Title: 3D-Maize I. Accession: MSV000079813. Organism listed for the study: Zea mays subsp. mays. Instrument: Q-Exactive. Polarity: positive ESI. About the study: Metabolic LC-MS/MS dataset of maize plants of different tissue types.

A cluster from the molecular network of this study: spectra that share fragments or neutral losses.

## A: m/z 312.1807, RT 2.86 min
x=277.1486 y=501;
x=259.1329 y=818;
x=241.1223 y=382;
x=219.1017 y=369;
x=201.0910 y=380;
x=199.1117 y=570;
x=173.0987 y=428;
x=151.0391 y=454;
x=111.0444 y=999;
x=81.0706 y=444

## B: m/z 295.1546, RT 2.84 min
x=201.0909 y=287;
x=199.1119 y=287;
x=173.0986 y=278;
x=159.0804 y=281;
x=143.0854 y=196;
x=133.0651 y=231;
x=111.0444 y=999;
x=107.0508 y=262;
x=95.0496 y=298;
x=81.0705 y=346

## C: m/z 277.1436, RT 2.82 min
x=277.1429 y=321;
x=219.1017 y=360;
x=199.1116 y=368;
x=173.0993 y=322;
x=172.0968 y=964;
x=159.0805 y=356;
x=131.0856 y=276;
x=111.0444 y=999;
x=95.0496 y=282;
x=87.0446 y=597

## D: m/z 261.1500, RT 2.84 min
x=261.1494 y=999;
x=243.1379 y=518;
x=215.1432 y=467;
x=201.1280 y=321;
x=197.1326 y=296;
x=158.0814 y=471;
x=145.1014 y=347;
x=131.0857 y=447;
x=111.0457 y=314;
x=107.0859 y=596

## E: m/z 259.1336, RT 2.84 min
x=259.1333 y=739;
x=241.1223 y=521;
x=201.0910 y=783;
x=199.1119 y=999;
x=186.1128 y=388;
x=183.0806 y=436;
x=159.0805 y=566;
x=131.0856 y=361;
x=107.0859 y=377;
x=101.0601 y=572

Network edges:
A = B +H3N (17.0261)
B = C +H2O (18.0110)
B = E +H4O2 (36.0210)
D = E +H2 (2.0164)

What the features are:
B: Tentative: 4-hydroxy-4-[(1S,2R)-4-oxo-2-[(E)-6-oxohept-1-enyl]cyclopentyl]but-2-enoic acid (C16H22O5, [M+H]+), CC(=O)CCCC=CC1CC(=O)CC1C(O)C=CC(=O)O, or a close isomer. Belongs to Fatty Acyls.
A: Ion C16H26NO5+, likely [M+NH4]+ of C16H22O5; structure open.
C: Composition C16H21O4+; not identified further.
E: Composition C16H19O3+; not identified further. May be an in-source fragment of A.
D: Composition C16H21O3+; not identified further.
